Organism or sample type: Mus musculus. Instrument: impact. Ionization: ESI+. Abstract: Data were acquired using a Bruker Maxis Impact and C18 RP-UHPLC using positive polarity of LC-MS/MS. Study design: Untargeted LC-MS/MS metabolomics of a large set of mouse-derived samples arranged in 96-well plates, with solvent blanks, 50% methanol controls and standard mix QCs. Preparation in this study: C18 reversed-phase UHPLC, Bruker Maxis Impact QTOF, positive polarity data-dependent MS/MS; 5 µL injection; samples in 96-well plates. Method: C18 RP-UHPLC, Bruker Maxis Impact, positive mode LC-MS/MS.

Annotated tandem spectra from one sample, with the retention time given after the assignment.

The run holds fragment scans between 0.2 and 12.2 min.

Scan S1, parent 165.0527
{"mz": 77.0380, "i": 6} "C6H5+";{"mz": 84.9601, "i": 3};{"mz": 91.0526, "i": 56} "C7H7+";{"mz": 92.0547, "i": 3};{"mz": 94.0414, "i": 9};{"mz": 95.0483, "i": 100} "C6H7O+";{"mz": 96.0518, "i": 5};{"mz": 102.0443, "i": 3};{"mz": 103.0513, "i": 13};{"mz": 105.0437, "i": 18};{"mz": 109.0626, "i": 7} "C7H9O+";{"mz": 110.0693, "i": 3};{"mz": 119.0466, "i": 47} "C8H7O+";{"mz": 120.0559, "i": 10};{"mz": 123.0421, "i": 36} "C7H7O2+";{"mz": 124.0445, "i": 6};{"mz": 137.0591, "i": 4} "C8H9O2+";{"mz": 147.0421, "i": 5} "C9H7O2+"
Scan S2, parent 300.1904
{"mz": 70.0655, "i": 25} "C4H8N+";{"mz": 86.0955, "i": 10} "C5H12N+";{"mz": 98.0594, "i": 3} "C5H8NO+";{"mz": 110.0682, "i": 3};{"mz": 183.1478, "i": 3} "C10H19N2O+";{"mz": 187.1054, "i": 100} "C8H15N2O3+";{"mz": 188.1087, "i": 10}
Scan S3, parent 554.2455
{"mz": 72.0807, "i": 31} "C4H10N+";{"mz": 120.0792, "i": 54};{"mz": 136.0737, "i": 21} "C8H10NO+";{"mz": 145.0577, "i": 21};{"mz": 173.0539, "i": 29} "C6H9N2O4+";{"mz": 173.1262, "i": 18} "C8H17N2O2+";{"mz": 182.0792, "i": 59} "C9H12NO3+";{"mz": 201.1206, "i": 31} "C9H17N2O3+";{"mz": 204.1323, "i": 30} "C8H18N3O3+";{"mz": 237.1209, "i": 18} "C12H17N2O3+";{"mz": 244.1263, "i": 16} "C10H18N3O4+";{"mz": 272.1211, "i": 60} "C11H18N3O5+";{"mz": 283.1270, "i": 100} "C13H19N2O5+";{"mz": 284.1294, "i": 16};{"mz": 291.1646, "i": 30} "C11H23N4O5+";{"mz": 355.1605, "i": 18};{"mz": 373.1684, "i": 53} "C15H25N4O7+";{"mz": 551.2825, "i": 17}
Scan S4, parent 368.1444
{"mz": 70.0643, "i": 6} "C4H8N+";{"mz": 84.0421, "i": 10} "C4H6NO+";{"mz": 102.0543, "i": 10} "C4H8NO2+";{"mz": 110.0694, "i": 20} "C5H8N3+";{"mz": 119.0466, "i": 10};{"mz": 123.0414, "i": 15};{"mz": 129.1002, "i": 7} "C6H13N2O+";{"mz": 136.0731, "i": 100} "C8H10NO+";{"mz": 141.0628, "i": 12};{"mz": 147.1102, "i": 7} "C6H15N2O2+";{"mz": 159.0746, "i": 11} "C6H11N2O3+";{"mz": 165.0516, "i": 43};{"mz": 169.0588, "i": 10} "C7H9N2O3+";{"mz": 182.0795, "i": 49} "C9H12NO3+";{"mz": 193.0954, "i": 16} "C10H13N2O2+";{"mz": 203.0996, "i": 7} "C8H15N2O4+";{"mz": 235.1183, "i": 9};{"mz": 239.1018, "i": 10} "C11H15N2O4+"
Scan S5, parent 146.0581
{"mz": 91.0528, "i": 100} "C7H7+";{"mz": 92.0566, "i": 8};{"mz": 115.0527, "i": 23};{"mz": 116.0582, "i": 13};{"mz": 117.0557, "i": 89};{"mz": 118.0635, "i": 45} "C8H8N+";{"mz": 119.0685, "i": 13};{"mz": 128.0488, "i": 5} "C9H6N+";{"mz": 143.0708, "i": 35};{"mz": 144.0786, "i": 31}

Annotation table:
S1 (165.0527): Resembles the [M+H-H2O]+ spectrum of Tropic acid (O=C(O)C(CO)c1ccccc1, m/z 149.0597); the precursor differs by +O. That gives C9H9O3+. The link is tentative. Eluted at 0.3 min.
S2 (300.1904): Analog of diprotin A (CCC(C)C(N)C(=O)N1CCCC1C(=O)NC(C(=O)O)C(C)CC); mass difference -42.0470, -C3H6. Ion C14H26N3O4+, neutral C14H25N3O4. The scaffold is a hypothesis. Eluted at 1.0 min.
S3 (554.2455): C24H36N5O10+; most likely C24H35N5O10 as [M+H]+. No structure assigned. Eluted at 2.2 min.
S4 (368.1444): C16H22N3O7+; most likely C16H21N3O7 as [M+H]+. No structure assigned. Estimated probability 0.95. Eluted at 0.6 min.
Chance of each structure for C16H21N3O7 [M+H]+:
Glu-Gly-Tyr, NC(CCC(=O)O)C(=O)NCC(=O)NC(Cc1ccc(O)cc1)C(=O)O 0.25
none of these 0.75
S5 (146.0581): Ion formula C9H8NO+; adduct and structure open. Likely class: Indoles and derivatives. Eluted at 1.0 min.
